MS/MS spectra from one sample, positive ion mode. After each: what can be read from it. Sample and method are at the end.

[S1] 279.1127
strong (>30%): 261.1021 [C17H13N2O+] 158.0599 [C10H8NO+] 106.0286 [C6H4NO+]
medium (5-30%): 262.1054 159.0608 122.0599 [C7H8NO+]
weak (<5%): 263.1084 233.1073 107.0288
Annotation: Ion C17H15N2O2+, likely [M+H]+ of C17H14N2O2; structure open. (p = 0.98).
Structure candidates for C17H14N2O2 [M+H]+, most likely first: O=C(CC(O)c1ccc2ccccc2n1)c1cccnc1 (in silico) (9%); O=C(CC(O)c1cccc2cccnc12)c1cccnc1 (in silico) (3%); not listed (88%)

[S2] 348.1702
strong (>30%): 330.1593 [C21H20N3O+]
medium (5-30%): 331.1625 302.1645 [C20H20N3+] 121.0883
weak (<5%): 332.1656 303.1679 227.1174 224.1303 120.0805
Annotation: Ion C21H22N3O2+, likely [M+H]+ of C21H21N3O2; structure open. (p = 0.93).
Structure candidates for C21H21N3O2 [M+H]+, most likely first: Cc1ccc(C(O)(C(=O)NNc2ccccn2)c2ccc(C)cc2)cc1 (12%); not listed (88%)

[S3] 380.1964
strong (>30%): 362.1852 [C22H24N3O2+] 316.1800 [C21H22N3+] 198.0909 [C13H12NO+]
medium (5-30%): 363.1885 335.1938 334.1905 [C21H24N3O+] 317.1831 199.0941 177.1018 [C10H13N2O+] 165.1019 [C9H13N2O+] 149.1070 [C9H13N2+] 120.0826
weak (<5%): 364.1920 344.1746 318.1879 227.1174 225.1017 178.1052 150.1105 137.1071 108.0806
Annotation: Ion C22H26N3O3+, likely [M+H]+ of C22H25N3O3; structure open. (p = 0.94).

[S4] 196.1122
strong (>30%): 91.0543 [C7H7+]
medium (5-30%): 118.0653 [C8H8N+] 92.0577
weak (<5%): 179.0858
Annotation: The ion is C14H14N+. (p = 0.96).

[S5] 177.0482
strong (>30%): 119.0731 [C8H9N+•] 104.0496 [C7H6N+]
medium (5-30%): 120.0764 118.0653 [C8H8N+] 105.0487
weak (<5%): 150.0374 [C8H8NS+] 145.0765 144.0683 136.0217 95.0493 92.0600 91.0544
Annotation: Best ion formula, uncertain: C9H9N2S+. (p = 0.79).

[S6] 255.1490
strong (>30%): 227.1542 [C15H19N2+] 106.0650 [C7H8N+]
medium (5-30%): 237.1388 [C16H17N2+] 228.1576 210.1276 [C15H16N+] 184.1120 [C13H14N+] 144.0807 [C10H10N+] 143.0734 130.0651 [C9H8N+] 124.0756 [C7H10NO+] 110.0600 [C6H8NO+] 96.0807 [C6H10N+]
weak (<5%): 238.1333 211.1309 208.1120 198.1275 196.1119 194.0964 [C14H12N+] 185.1157 182.0965 [C13H12N+] 168.0809 162.0912 156.0807 150.0912 132.0807 107.0684 93.0698 82.0651 [C5H8N+]
Annotation: Ion C16H19N2O+, likely [M+H]+ of C16H18N2O; structure open. (p = 0.94).
Structure candidates for C16H18N2O [M+H]+, most likely first: O=CN1CCC2Cc3[nH]c4ccccc4c3CC2C1 (in silico) (5%); O=C1C2CCC3C1NCCC31c3ccccc3NC21 (4%); O=CN1CCC(C2=CC=Cc3ccccc3N2)CC1 (in silico) (4%); O=CN1CCC(C2=Cc3ccccc3NC=C2)CC1 (in silico) (3%); not listed (84%)

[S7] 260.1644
strong (>30%): 183.0803 [C13H11O+] 116.1070 [C6H14NO+] 98.0965 [C6H12N+]
medium (5-30%): 218.1174 [C13H16NO2+] 184.0861 157.0647 [C11H9O+] 155.0855 [C12H11+] 117.1080 86.0965 [C5H12N+]
weak (<5%): 242.1538 219.1208 165.0698 158.0681 145.0648 141.0699 132.1019 129.0680 99.0984 90.0550
Annotation: Ion C16H22NO2+, likely [M+H]+ of C16H21NO2; structure open. Class: Naphthalenes. (p = 1.00).

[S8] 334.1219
strong (>30%): 316.1109 [C16H18N3O2S+] 288.0798 [C14H14N3O2S+]
medium (5-30%): 317.1141 306.0903 [C14H16N3O3S+] 289.0828 288.1163 [C15H18N3OS+] 260.0810 172.0755 [C11H10NO+]
weak (<5%): 318.1073 307.0932 290.1242 290.0759 289.1194 261.0879 231.0586 201.1021 173.0760 145.0429 144.9274 135.0222 117.0117
Annotation: Ion C16H20N3O3S+, likely [M+H]+ of C16H19N3O3S; structure open. (p = 0.78).

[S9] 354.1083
strong (>30%): 324.0973 [C17H14N3O4+] 311.0894 [C16H13N3O4+•] 296.0658 [C15H10N3O4+] 117.0906 87.0438 [C4H7O2+]
medium (5-30%): 339.0842 326.1130 [C17H16N3O4+] 326.0718 325.0915 312.0924 311.0532 310.0806 309.2265 309.0732 [C16H11N3O4+•] 297.0714 283.0706 [C15H11N2O4+] 175.1324
weak (<5%): 337.2213 336.0974 327.1163 327.0799 160.9008 144.9241 128.9531 118.0940 115.0750 101.0595 88.0471
Annotation: Best ion formula, uncertain: C18H16N3O5+. (p = 0.59).

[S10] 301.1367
strong (>30%): 86.0965 [C5H12N+]
medium (5-30%): 87.0982
weak (<5%): 256.0792 [C15H14NOS+] 228.0479 215.0401
Annotation: Ion C17H21N2OS+, likely [M+H]+ of C17H20N2OS; structure open. (p = 0.89).
Structure candidates for C17H20N2OS [M+H]+, most likely first: Promethazine sulfoxide, CC(CN1c2ccccc2S(=O)c2ccccc21)N(C)C (30%); promazine sulfoxide, CN(C)CCCN1c2ccccc2S(=O)c2ccccc21 (20%); not listed (50%)

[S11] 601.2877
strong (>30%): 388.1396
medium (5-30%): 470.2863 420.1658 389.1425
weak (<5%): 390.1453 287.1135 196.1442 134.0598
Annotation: Unknown.

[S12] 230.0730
strong (>30%): 202.0415 [C12H9ClN+] 201.0338 [C12H8ClN+•] 195.1040 [C14H13N+•] 167.0728 [C12H9N+•] 118.0651 [C8H8N+]
medium (5-30%): 204.0387 203.0378 197.1166 194.0964 [C14H12N+] 180.0806 [C13H10N+] 168.0761 157.0830 151.0751 144.9272 128.9533 125.0152 [C7H6Cl+] 123.0804 94.9296
weak (<5%): 174.1276 162.9406 95.0855
Annotation: The ion is C14H13ClN+. (p = 1.00).
Structure candidates for C14H14ClNO [M+H-H2O]+, most likely first: 3-(4-chlorophenyl)-3-pyridin-2-ylpropan-1-ol, OCCC(c1ccc(Cl)cc1)c1ccccn1 (19%); not listed (81%)

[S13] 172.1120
strong (>30%): 144.0807 [C10H10N+] 143.0730 [C10H9N+•]
medium (5-30%): 157.0916 145.0773
weak (<5%): 156.0839 155.0856 145.1012 130.0651 117.0636
Annotation: Ion C12H14N+, likely [M+H]+ of C12H13N; structure open. (p = 0.94).
Structure candidates for C12H13N [M+H]+, most likely first: CCc1c[nH]cc1-c1ccccc1 (in silico) (15%); N-ethylnaphthalen-1-amine, CCNc1cccc2ccccc12 (14%); N-ethylnaphthalen-2-amine, CCNc1ccc2ccccc2c1 (9%); not listed (62%)

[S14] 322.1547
strong (>30%): 175.1227 [C11H15N2+] 173.1070 [C11H13N2+] 147.0914 [C9H11N2+] 135.0915 [C8H11N2+] 121.0759 [C7H9N2+]
medium (5-30%): 304.1440 [C19H18N3O+] 229.0968 [C13H13N2O2+] 188.0703 [C11H10NO2+] 174.1104 148.0918
weak (<5%): 243.1123 230.1033 189.0737 186.0910 [C12H12NO+] 180.0805 176.8750 176.1227 173.0804 171.0913 160.9011 160.0754 144.9272 136.0926 122.0770 120.0807 119.0602 109.0759 101.0596
Annotation: Ion C19H20N3O2+, likely [M+H]+ of C19H19N3O2; structure open. (p = 0.89).

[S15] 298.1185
strong (>30%): 283.0949 [C15H13N3O3+•] 282.0874 [C15H12N3O3+] 164.0706 [C9H10NO2+]
medium (5-30%): 284.0981 281.0923 [C16H13N2O3+] 271.1118 265.0845 255.1054 254.0923 [C14H12N3O2+] 207.0762 [C10H11N2O3+] 206.0686 [C10H10N2O3+•] 180.0656 [C9H10NO3+] 165.0709
weak (<5%): 296.1034 272.1109 270.1234 [C15H16N3O2+] 267.0996 266.0914 266.0687 253.0847 240.0904 237.0895 191.0452 189.0662 175.0501 155.0702 135.0553 [C7H7N2O+] 92.0496
Annotation: Ion C16H16N3O3+, likely [M+H]+ of C16H15N3O3; structure open. (p = 0.99).
Structure candidates for C16H15N3O3 [M+H]+, most likely first: 4-(6,7-dimethoxyquinazolin-4-yl)oxyaniline, COc1cc2ncnc(Oc3ccc(N)cc3)c2cc1OC (16%); not listed (84%)

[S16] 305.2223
strong (>30%): 140.1432 [C9H18N+]
medium (5-30%): 184.1330 [C10H18NO2+] 160.9012 144.9273 141.1450 128.9534
weak (<5%): 173.0806 156.1381 148.0755 101.0596 100.0756
Annotation: Ion C18H29N2O2+, likely [M+H]+ of C18H28N2O2; structure open. (p = 0.91).
Structure candidates for C18H28N2O2 [M+H]+, most likely first: CCCCN1CCCCC1C(=O)Nc1c(C)cc(O)cc1C (22%); CCCC[N+]1([O-])CCCCC1C(=O)Nc1c(C)cccc1C (3%); not listed (75%)

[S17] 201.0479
strong (>30%): 168.0680 [C11H8N2+•] 156.0682 [C10H8N2+•]
medium (5-30%): 174.0367 [C10H8NS+] 169.0711 157.0746 128.9536 128.1432 125.8743
weak (<5%): 164.9203 132.1700 80.0576
Annotation: Ion C11H9N2S+, likely [M+H]+ of C11H8N2S; structure open. (p = 0.99).

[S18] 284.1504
strong (>30%): 266.1397 [C15H16N5+]
medium (5-30%): 267.1428 256.1555 [C14H18N5+] 239.1290 [C14H15N4+] 213.1133 [C12H13N4+]
weak (<5%): 257.1587 240.1322 214.1167
Annotation: Ion C15H18N5O+, likely [M+H]+ of C15H17N5O; structure open. (p = 0.78).

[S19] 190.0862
strong (>30%): 148.0391 [C8H6NO2+]
medium (5-30%): 149.0341 120.0442 [C7H6NO+]
weak (<5%): 176.0704 162.0911 108.9041 106.9044
Annotation: Ion C11H12NO2+, likely [M+H]+ of C11H11NO2; structure open. (p = 0.97).
Structure candidates for C11H11NO2 [M+H]+, most likely first: 2-propan-2-ylisoindole-1,3-dione, CC(C)N1C(=O)c2ccccc2C1=O (12%); not listed (88%)

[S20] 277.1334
strong (>30%): 249.1385 [C17H17N2+]
medium (5-30%): 250.1420 247.1231 [C17H15N2+] 185.0835
weak (<5%): 251.1454 248.1263 234.1151 232.1119 [C17H14N+] 221.1074 [C15H13N2+] 220.1117 [C16H14N+] 184.0759 [C12H10NO+] 178.2242 170.0964 [C12H12N+] 160.9015 157.0886 149.0233 132.0810 [C9H10N+] 130.0654 [C9H8N+] 128.9534 106.0652 [C7H8N+] 93.0574 80.0496 [C5H6N+]
Annotation: Tentative: SC66 (C18H16N2O, [M+H]+), O=C1C(=Cc2ccncc2)CCCC1=Cc1ccncc1, or a close isomer. (Organoheterocyclic compounds / Pyridines and derivatives).

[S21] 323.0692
strong (>30%): 305.0587 [C17H10ClN4+]
medium (5-30%): 307.0558 306.0618
weak (<5%): 217.0402
Annotation: The ion is C17H12ClN4O+. This ion alone may not settle the call. (p = 0.94).

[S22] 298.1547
strong (>30%): 148.0754 [C9H10NO+] 134.0598 [C8H8NO+]
medium (5-30%): 165.1020 [C9H13N2O+] 149.0764 135.0609 122.0963 [C8H12N+]
weak (<5%): 281.1519 166.1038 164.0985 163.0864 147.0915
Annotation: The ion is C17H20N3O2+. Class: Benzene and substituted derivatives. (p = 0.98).
